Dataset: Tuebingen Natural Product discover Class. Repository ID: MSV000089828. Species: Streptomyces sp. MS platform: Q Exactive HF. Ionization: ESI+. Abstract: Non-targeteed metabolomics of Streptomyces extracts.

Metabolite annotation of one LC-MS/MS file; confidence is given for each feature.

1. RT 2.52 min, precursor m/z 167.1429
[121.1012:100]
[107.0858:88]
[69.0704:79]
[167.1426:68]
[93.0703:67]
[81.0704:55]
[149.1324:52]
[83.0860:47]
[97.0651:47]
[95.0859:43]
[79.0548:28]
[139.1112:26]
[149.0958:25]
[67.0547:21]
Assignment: The ion is C11H19O+.
Annotated peaks: 67.0547 C5H7+; 69.0704 C5H9+ (C6H10O lost); 79.0548 C6H7+ (C5H12O lost); 81.0704 C6H9+ (C5H10O lost); 83.0860 C6H11+ (C5H8O lost); 93.0703 C7H9+ (C4H10O lost); 95.0859 C7H11+ (C4H8O lost); 97.0651 C6H9O+ (C5H10 lost); 107.0858 C8H11+ (C3H8O lost); 121.1012 C9H13+ (C2H6O lost); 139.1112 C9H15O+ (C2H4 lost); 149.1324 C11H17+ (H2O lost); 167.1426 precursor

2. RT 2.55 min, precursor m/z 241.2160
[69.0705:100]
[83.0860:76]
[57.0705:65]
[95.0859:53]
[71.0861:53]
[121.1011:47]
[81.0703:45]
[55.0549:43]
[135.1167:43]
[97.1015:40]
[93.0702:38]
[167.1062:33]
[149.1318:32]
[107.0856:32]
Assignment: The ion is C15H29O2+.
Annotated peaks: 55.0549 C4H7+; 57.0705 C4H9+; 69.0705 C5H9+; 71.0861 C5H11+; 81.0703 C6H9+; 83.0860 C6H11+; 93.0702 C7H9+; 95.0859 C7H11+; 97.1015 C7H13+; 107.0856 C8H11+; 121.1011 C9H13+

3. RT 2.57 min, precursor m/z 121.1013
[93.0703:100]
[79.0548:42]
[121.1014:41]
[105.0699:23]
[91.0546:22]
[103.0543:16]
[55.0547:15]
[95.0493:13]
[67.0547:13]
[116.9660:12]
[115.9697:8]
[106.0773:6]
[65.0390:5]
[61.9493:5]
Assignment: The ion is C9H13+.
Annotated peaks: 55.0547 C4H7+ (C5H6 lost); 65.0390 C5H5+ (C4H8 lost); 67.0547 C5H7+ (C4H6 lost); 79.0548 C6H7+ (C3H6 lost); 91.0546 C7H7+ (C2H6 lost); 93.0703 C7H9+ (C2H4 lost); 105.0699 C8H9+ (CH4 lost); 121.1014 precursor

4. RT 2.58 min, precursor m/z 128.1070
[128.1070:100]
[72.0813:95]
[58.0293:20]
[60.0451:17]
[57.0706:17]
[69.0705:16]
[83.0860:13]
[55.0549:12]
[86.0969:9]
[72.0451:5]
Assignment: The ion is C7H14NO+.
Annotated peaks: 55.0549 C4H7+ (C3H7NO lost); 57.0706 C4H9+ (C3H5NO lost); 58.0293 C2H4NO+ (C5H10 lost); 60.0451 C2H6NO+ (C5H8 lost); 69.0705 C5H9+ (C2H5NO lost); 72.0451 C3H6NO+ (C4H8 lost); 72.0813 C4H10N+ (C3H4O lost); 83.0860 C6H11+ (CH3NO lost); 86.0969 C5H12N+ (C2H2O lost); 128.1070 precursor

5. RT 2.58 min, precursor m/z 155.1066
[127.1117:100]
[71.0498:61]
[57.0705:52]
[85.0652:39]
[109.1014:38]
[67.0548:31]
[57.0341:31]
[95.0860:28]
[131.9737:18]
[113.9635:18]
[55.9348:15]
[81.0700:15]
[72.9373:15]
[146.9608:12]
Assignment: The ion is C9H15O2+.
Annotated peaks: 57.0341 C3H5O+ (C6H10O lost); 57.0705 C4H9+ (C5H6O2 lost); 67.0548 C5H7+ (C4H8O2 lost); 71.0498 C4H7O+ (C5H8O lost); 81.0700 C6H9+ (C3H6O2 lost); 85.0652 C5H9O+ (C4H6O lost); 95.0860 C7H11+ (C2H4O2 lost); 109.1014 C8H13+ (CH2O2 lost); 127.1117 C8H15O+ (CO lost)

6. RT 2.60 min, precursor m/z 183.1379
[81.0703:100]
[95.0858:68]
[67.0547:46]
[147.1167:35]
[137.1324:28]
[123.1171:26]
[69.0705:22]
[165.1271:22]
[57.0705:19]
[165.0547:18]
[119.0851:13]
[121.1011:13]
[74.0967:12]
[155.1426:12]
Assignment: The ion is C11H19O2+.
Annotated peaks: 57.0705 C4H9+; 67.0547 C5H7+; 69.0705 C5H9+; 81.0703 C6H9+; 95.0858 C7H11+ (C4H8O2 lost); 119.0851 C9H11+ (C2H8O2 lost); 121.1011 C9H13+ (C2H6O2 lost); 123.1171 C9H15+ (C2H4O2 lost); 137.1324 C10H17+ (CH2O2 lost); 147.1167 C11H15+ (2 H2O lost); 155.1426 C10H19O+ (CO lost); 165.1271 C11H17O+ (H2O lost)

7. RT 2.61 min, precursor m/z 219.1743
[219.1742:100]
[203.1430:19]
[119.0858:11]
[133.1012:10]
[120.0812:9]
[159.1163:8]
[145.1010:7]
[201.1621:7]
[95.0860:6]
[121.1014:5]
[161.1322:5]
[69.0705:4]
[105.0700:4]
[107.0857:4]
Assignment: Precursor ion composition C15H23O+; no structure assigned.
Annotated peaks: 69.0705 C5H9+; 95.0860 C7H11+; 105.0700 C8H9+; 107.0857 C8H11+; 119.0858 C9H11+; 121.1014 C9H13+ (C6H10O lost); 133.1012 C10H13+ (C5H10O lost); 145.1010 C11H13+ (C4H10O lost); 159.1163 C12H15+ (C3H8O lost); 161.1322 C12H17+ (C3H6O lost); 203.1430 C14H19O+ (CH4 lost); 219.1742 precursor

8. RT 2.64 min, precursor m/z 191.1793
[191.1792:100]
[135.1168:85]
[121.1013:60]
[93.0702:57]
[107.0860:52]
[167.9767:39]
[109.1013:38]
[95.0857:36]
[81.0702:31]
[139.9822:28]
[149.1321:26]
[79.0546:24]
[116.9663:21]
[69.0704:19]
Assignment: The ion is C14H23+.
Annotated peaks: 69.0704 C5H9+; 79.0546 C6H7+; 81.0702 C6H9+; 93.0702 C7H9+ (C7H14 lost); 95.0857 C7H11+ (C7H12 lost); 107.0860 C8H11+ (C6H12 lost); 109.1013 C8H13+ (C6H10 lost); 121.1013 C9H13+ (C5H10 lost); 135.1168 C10H15+ (C4H8 lost); 149.1321 C11H17+ (C3H6 lost); 191.1792 precursor

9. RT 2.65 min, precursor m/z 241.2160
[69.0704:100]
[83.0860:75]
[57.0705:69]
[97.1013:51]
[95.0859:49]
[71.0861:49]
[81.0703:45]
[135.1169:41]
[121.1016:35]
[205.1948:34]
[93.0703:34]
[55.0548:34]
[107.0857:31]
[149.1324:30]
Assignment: The ion is C15H29O2+.
Annotated peaks: 55.0548 C4H7+; 57.0705 C4H9+; 69.0704 C5H9+; 71.0861 C5H11+; 81.0703 C6H9+; 83.0860 C6H11+; 93.0703 C7H9+; 95.0859 C7H11+; 97.1013 C7H13+; 107.0857 C8H11+; 121.1016 C9H13+; 205.1948 C15H25+ (2 H2O lost)

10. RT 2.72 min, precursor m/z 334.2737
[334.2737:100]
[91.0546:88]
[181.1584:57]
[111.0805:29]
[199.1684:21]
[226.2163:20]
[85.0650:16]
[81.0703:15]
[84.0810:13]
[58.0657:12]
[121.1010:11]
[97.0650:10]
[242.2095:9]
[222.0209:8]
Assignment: The ion is C21H36NO2+. Likely class: Benzene and substituted derivatives.
Annotated peaks: 58.0657 C3H8N+; 81.0703 C6H9+; 84.0810 C5H10N+; 85.0650 C5H9O+; 91.0546 C7H7+; 97.0650 C6H9O+; 111.0805 C7H11O+; 121.1010 C9H13+; 181.1584 C12H21O+; 226.2163 C14H28NO+; 334.2737 precursor

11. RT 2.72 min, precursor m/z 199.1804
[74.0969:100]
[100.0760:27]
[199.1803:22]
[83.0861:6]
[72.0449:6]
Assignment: Likely formula C11H22N2O ([M+H]+, ion C11H23N2O+). Likely class: Organic carbonic acids and derivatives.
Annotated peaks: 72.0449 C3H6NO+; 74.0969 C4H12N+; 83.0861 C6H11+; 100.0760 C5H10NO+ (C6H13N lost); 199.1803 precursor
Candidates for C11H22N2O [M+H]+, with the chance of each: 3-cyclohexyl-1,1-diethylurea, CCN(CC)C(=O)NC1CCCCC1, p=20%; not listed, p=80%

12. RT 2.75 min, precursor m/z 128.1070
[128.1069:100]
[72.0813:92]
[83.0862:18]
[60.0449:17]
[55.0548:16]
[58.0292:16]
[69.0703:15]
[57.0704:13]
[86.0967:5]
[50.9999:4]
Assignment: The ion is C7H14NO+.
Annotated peaks: 55.0548 C4H7+ (C3H7NO lost); 57.0704 C4H9+ (C3H5NO lost); 58.0292 C2H4NO+ (C5H10 lost); 60.0449 C2H6NO+ (C5H8 lost); 69.0703 C5H9+ (C2H5NO lost); 72.0813 C4H10N+ (C3H4O lost); 83.0862 C6H11+ (CH3NO lost); 86.0967 C5H12N+ (C2H2O lost); 128.1069 precursor

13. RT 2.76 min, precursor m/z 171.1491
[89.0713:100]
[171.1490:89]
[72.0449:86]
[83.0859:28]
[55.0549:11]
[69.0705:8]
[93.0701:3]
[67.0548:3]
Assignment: Likely formula C9H18N2O ([M+H]+, ion C9H19N2O+).
Annotated peaks: 55.0549 C4H7+; 69.0705 C5H9+; 72.0449 C3H6NO+ (C6H13N lost); 83.0859 C6H11+ (C3H8N2O lost); 89.0713 C3H9N2O+ (C6H10 lost); 171.1490 precursor
Candidates for C9H18N2O [M+H]+, with the chance of each: 3-Cyclohexyl-1,1-dimethylurea, CN(C)C(=O)NC1CCCCC1, p=25%; not listed, p=75%

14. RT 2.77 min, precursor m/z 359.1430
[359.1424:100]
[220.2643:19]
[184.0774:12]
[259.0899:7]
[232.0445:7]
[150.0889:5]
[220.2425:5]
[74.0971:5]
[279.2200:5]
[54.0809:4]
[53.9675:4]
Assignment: Unknown.

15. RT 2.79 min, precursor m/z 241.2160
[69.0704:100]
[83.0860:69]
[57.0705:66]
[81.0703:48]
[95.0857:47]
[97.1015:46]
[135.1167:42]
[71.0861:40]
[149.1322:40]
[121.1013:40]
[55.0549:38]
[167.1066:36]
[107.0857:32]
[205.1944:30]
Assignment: The ion is C15H29O2+.
Annotated peaks: 55.0549 C4H7+; 57.0705 C4H9+; 69.0704 C5H9+; 71.0861 C5H11+; 81.0703 C6H9+; 83.0860 C6H11+; 95.0857 C7H11+; 97.1015 C7H13+; 107.0857 C8H11+; 121.1013 C9H13+

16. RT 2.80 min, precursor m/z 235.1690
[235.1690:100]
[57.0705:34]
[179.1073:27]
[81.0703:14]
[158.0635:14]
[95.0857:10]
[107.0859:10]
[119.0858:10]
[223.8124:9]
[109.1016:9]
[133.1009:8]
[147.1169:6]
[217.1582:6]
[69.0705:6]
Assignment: Likely formula C15H22O2 ([M+H]+, ion C15H23O2+). Likely class: Benzene and substituted derivatives.
Annotated peaks: 57.0705 C4H9+; 69.0705 C5H9+; 81.0703 C6H9+; 95.0857 C7H11+; 107.0859 C8H11+; 109.1016 C8H13+; 119.0858 C9H11+; 133.1009 C10H13+; 147.1169 C11H15+ (C4H8O2 lost); 179.1073 C11H15O2+ (C4H8 lost); 217.1582 C15H21O+ (H2O lost); 235.1690 precursor
Candidates for C15H22O2 [M+H]+, with the chance of each: 3,5-Ditert-butyl-4-hydroxybenzaldehyde, CC(C)(C)c1cc(C=O)cc(C(C)(C)C)c1O, p=9%; 3,7,11-trimethyldodeca-2,4,6,10-tetraenoic acid, CC(C)=CCCC(C)=CC=CC(C)=CC(=O)O, p=5%; 3,5-Di-tert-butylsalicylaldehyde, CC(C)(C)c1cc(C=O)c(O)c(C(C)(C)C)c1, p=4%; not listed, p=82%

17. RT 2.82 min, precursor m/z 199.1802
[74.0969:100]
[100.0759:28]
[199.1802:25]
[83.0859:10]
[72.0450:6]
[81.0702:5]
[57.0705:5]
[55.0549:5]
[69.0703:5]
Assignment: Likely formula C11H22N2O ([M+H]+, ion C11H23N2O+). Likely class: Organic carbonic acids and derivatives.
Annotated peaks: 55.0549 C4H7+; 57.0705 C4H9+; 69.0703 C5H9+; 72.0450 C3H6NO+; 74.0969 C4H12N+; 81.0702 C6H9+; 83.0859 C6H11+; 100.0759 C5H10NO+ (C6H13N lost); 199.1802 precursor
Candidates for C11H22N2O [M+H]+, with the chance of each: 3-cyclohexyl-1,1-diethylurea, CCN(CC)C(=O)NC1CCCCC1, p=20%; not listed, p=80%

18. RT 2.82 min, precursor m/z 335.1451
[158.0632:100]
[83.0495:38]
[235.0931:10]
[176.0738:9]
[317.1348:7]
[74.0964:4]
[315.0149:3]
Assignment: Not annotated.

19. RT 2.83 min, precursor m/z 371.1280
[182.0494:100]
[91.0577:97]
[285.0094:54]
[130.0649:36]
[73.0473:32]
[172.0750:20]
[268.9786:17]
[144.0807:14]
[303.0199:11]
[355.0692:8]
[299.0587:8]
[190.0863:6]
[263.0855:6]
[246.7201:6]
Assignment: Unknown.

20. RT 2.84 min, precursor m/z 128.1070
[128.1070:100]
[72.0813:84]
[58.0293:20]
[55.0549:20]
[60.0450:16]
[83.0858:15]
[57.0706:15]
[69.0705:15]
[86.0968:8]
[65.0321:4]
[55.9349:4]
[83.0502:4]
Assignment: The ion is C7H14NO+.
Annotated peaks: 55.0549 C4H7+ (C3H7NO lost); 57.0706 C4H9+ (C3H5NO lost); 58.0293 C2H4NO+ (C5H10 lost); 60.0450 C2H6NO+ (C5H8 lost); 69.0705 C5H9+ (C2H5NO lost); 72.0813 C4H10N+ (C3H4O lost); 83.0502 C5H7O+ (C2H7N lost); 83.0858 C6H11+ (CH3NO lost); 86.0968 C5H12N+ (C2H2O lost); 128.1070 precursor

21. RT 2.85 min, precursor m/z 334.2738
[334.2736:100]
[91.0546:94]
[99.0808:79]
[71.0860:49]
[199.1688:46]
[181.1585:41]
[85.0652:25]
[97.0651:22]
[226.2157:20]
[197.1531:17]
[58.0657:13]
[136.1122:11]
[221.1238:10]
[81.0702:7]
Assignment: The ion is C21H36NO2+.
Annotated peaks: 58.0657 C3H8N+; 71.0860 C5H11+; 81.0702 C6H9+; 85.0652 C5H9O+; 91.0546 C7H7+; 97.0651 C6H9O+; 99.0808 C6H11O+; 136.1122 C9H14N+; 181.1585 C12H21O+; 197.1531 C12H21O2+; 199.1688 C12H23O2+; 334.2736 precursor

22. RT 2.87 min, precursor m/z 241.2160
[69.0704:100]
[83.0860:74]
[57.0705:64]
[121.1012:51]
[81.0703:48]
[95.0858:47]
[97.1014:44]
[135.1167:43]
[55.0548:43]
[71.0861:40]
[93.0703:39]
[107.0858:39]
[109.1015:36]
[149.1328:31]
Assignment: The ion is C15H29O2+.
Annotated peaks: 55.0548 C4H7+; 57.0705 C4H9+; 69.0704 C5H9+; 71.0861 C5H11+; 81.0703 C6H9+; 83.0860 C6H11+; 93.0703 C7H9+; 95.0858 C7H11+; 97.1014 C7H13+; 107.0858 C8H11+; 109.1015 C8H13+; 121.1012 C9H13+

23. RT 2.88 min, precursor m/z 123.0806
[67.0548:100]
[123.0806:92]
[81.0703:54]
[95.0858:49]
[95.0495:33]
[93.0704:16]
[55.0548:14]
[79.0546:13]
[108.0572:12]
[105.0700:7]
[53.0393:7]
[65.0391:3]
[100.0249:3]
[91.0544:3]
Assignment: The ion is C8H11O+.
Annotated peaks: 53.0393 C4H5+ (C4H6O lost); 55.0548 C4H7+ (C4H4O lost); 67.0548 C5H7+ (C3H4O lost); 79.0546 C6H7+ (C2H4O lost); 81.0703 C6H9+ (C2H2O lost); 93.0704 C7H9+ (CH2O lost); 95.0495 C6H7O+ (C2H4 lost); 95.0858 C7H11+ (CO lost); 105.0700 C8H9+ (H2O lost); 108.0572 C7H8O+•; 123.0806 precursor

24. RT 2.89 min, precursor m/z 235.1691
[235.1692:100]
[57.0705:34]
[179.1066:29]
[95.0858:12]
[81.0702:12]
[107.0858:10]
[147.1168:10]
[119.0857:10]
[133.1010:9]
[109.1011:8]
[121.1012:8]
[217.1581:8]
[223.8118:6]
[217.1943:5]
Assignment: Likely formula C15H22O2 ([M+H]+, ion C15H23O2+).
Annotated peaks: 57.0705 C4H9+; 81.0702 C6H9+; 95.0858 C7H11+; 107.0858 C8H11+; 109.1011 C8H13+; 119.0857 C9H11+; 121.1012 C9H13+; 133.1010 C10H13+; 147.1168 C11H15+ (C4H8O2 lost); 179.1066 C11H15O2+ (C4H8 lost); 235.1692 precursor
Candidates for C15H22O2 [M+H]+, with the chance of each: 3,5-Ditert-butyl-4-hydroxybenzaldehyde, CC(C)(C)c1cc(C=O)cc(C(C)(C)C)c1O, p=17%; 3,5-Di-tert-butylsalicylaldehyde, CC(C)(C)c1cc(C=O)c(O)c(C(C)(C)C)c1, p=13%; 3,5-Di-tert-butylbenzoic acid, CC(C)(C)c1cc(C(=O)O)cc(C(C)(C)C)c1, p=4%; not listed, p=66%

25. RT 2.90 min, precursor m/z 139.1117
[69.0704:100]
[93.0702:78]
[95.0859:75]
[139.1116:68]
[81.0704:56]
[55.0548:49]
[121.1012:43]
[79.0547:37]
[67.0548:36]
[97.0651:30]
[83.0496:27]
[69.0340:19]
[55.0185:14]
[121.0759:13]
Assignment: The ion is C9H15O+.
Annotated peaks: 55.0185 C3H3O+ (C6H12 lost); 55.0548 C4H7+ (C5H8O lost); 67.0548 C5H7+ (C4H8O lost); 69.0340 C4H5O+ (C5H10 lost); 69.0704 C5H9+ (C4H6O lost); 79.0547 C6H7+ (C3H8O lost); 81.0704 C6H9+ (C3H6O lost); 83.0496 C5H7O+ (C4H8 lost); 93.0702 C7H9+ (C2H6O lost); 95.0859 C7H11+ (C2H4O lost); 97.0651 C6H9O+ (C3H6 lost); 121.1012 C9H13+ (H2O lost); 139.1116 precursor

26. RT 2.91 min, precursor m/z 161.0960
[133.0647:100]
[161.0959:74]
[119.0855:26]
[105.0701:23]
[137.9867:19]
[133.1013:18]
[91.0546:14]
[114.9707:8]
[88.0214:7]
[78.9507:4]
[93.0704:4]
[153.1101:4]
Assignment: The ion is C11H13O+.
Annotated peaks: 91.0546 C7H7+ (C4H6O lost); 93.0704 C7H9+ (C4H4O lost); 105.0701 C8H9+ (C3H4O lost); 119.0855 C9H11+ (C2H2O lost); 133.0647 C9H9O+ (C2H4 lost); 133.1013 C10H13+ (CO lost); 161.0959 precursor

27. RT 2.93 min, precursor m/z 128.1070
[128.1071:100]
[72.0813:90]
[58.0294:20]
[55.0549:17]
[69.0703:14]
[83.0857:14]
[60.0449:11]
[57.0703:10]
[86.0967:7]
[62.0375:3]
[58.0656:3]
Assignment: The ion is C7H14NO+.
Annotated peaks: 55.0549 C4H7+ (C3H7NO lost); 57.0703 C4H9+ (C3H5NO lost); 58.0294 C2H4NO+ (C5H10 lost); 60.0449 C2H6NO+ (C5H8 lost); 69.0703 C5H9+ (C2H5NO lost); 72.0813 C4H10N+ (C3H4O lost); 83.0857 C6H11+ (CH3NO lost); 86.0967 C5H12N+ (C2H2O lost); 128.1071 precursor

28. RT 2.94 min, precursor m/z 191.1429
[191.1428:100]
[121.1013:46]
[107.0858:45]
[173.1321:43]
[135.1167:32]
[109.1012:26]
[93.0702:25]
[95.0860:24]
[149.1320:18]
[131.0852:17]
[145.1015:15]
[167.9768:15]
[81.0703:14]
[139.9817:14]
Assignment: The ion is C13H19O+.
Annotated peaks: 81.0703 C6H9+; 93.0702 C7H9+ (C6H10O lost); 95.0860 C7H11+ (C6H8O lost); 107.0858 C8H11+ (C5H8O lost); 109.1012 C8H13+ (C5H6O lost); 121.1013 C9H13+ (C4H6O lost); 131.0852 C10H11+ (C3H8O lost); 135.1167 C10H15+ (C3H4O lost); 145.1015 C11H13+ (C2H6O lost); 149.1320 C11H17+ (C2H2O lost); 173.1321 C13H17+ (H2O lost); 191.1428 precursor

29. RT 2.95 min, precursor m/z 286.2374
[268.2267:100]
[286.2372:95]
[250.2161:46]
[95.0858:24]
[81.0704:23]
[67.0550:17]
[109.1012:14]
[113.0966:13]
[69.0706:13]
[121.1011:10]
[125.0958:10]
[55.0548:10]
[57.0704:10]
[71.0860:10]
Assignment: The ion is C16H32NO3+.
Annotated peaks: 55.0548 C4H7+; 57.0704 C4H9+; 67.0550 C5H7+; 69.0706 C5H9+; 71.0860 C5H11+; 81.0704 C6H9+; 95.0858 C7H11+; 109.1012 C8H13+; 113.0966 C7H13O+; 121.1011 C9H13+; 125.0958 C8H13O+; 268.2267 C16H30NO2+ (H2O lost); 286.2372 precursor

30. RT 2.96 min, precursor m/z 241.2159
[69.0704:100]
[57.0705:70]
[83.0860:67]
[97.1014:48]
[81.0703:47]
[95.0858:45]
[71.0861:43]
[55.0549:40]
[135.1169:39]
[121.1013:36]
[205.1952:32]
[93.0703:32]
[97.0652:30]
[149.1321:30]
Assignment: The ion is C15H29O2+.
Annotated peaks: 55.0549 C4H7+; 57.0705 C4H9+; 69.0704 C5H9+; 71.0861 C5H11+; 81.0703 C6H9+; 83.0860 C6H11+; 93.0703 C7H9+; 95.0858 C7H11+; 97.0652 C6H9O+; 97.1014 C7H13+; 121.1013 C9H13+; 205.1952 C15H25+ (2 H2O lost)

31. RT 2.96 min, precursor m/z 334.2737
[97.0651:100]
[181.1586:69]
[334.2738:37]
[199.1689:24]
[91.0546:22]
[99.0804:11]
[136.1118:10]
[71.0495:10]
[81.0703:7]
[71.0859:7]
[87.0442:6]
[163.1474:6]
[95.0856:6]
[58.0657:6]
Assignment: The ion is C21H36NO2+.
Annotated peaks: 58.0657 C3H8N+; 71.0495 C4H7O+; 71.0859 C5H11+; 81.0703 C6H9+; 87.0442 C4H7O2+; 91.0546 C7H7+; 95.0856 C7H11+; 97.0651 C6H9O+; 99.0804 C6H11O+; 136.1118 C9H14N+; 181.1586 C12H21O+; 199.1689 C12H23O2+; 334.2738 precursor

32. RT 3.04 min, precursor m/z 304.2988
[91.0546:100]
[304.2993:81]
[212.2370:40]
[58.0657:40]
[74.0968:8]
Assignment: [M]+ of C21H38N: Benzododecinium, CCCCCCCCCCCC[N+](C)(C)Cc1ccccc1, or an isomer much like it. Likely class: Benzene and substituted derivatives.
Annotated peaks: 58.0657 C3H8N+; 74.0968 C4H12N+; 91.0546 C7H7+; 212.2370 C14H30N+ (C7H8 lost); 304.2993 precursor
Candidates for C21H38N [M]+, with the chance of each: Benzododecinium, CCCCCCCCCCCC[N+](C)(C)Cc1ccccc1, p=97%; not listed, p=3%

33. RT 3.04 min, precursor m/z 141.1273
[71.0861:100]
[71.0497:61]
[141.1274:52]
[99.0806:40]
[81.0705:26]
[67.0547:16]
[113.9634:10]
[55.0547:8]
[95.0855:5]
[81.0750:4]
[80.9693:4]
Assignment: The ion is C9H17O+.
Annotated peaks: 55.0547 C4H7+ (C5H10O lost); 67.0547 C5H7+ (C4H10O lost); 71.0497 C4H7O+ (C5H10 lost); 71.0861 C5H11+ (C4H6O lost); 81.0705 C6H9+ (C3H8O lost); 95.0855 C7H11+ (C2H6O lost); 99.0806 C6H11O+ (C3H6 lost); 141.1274 precursor
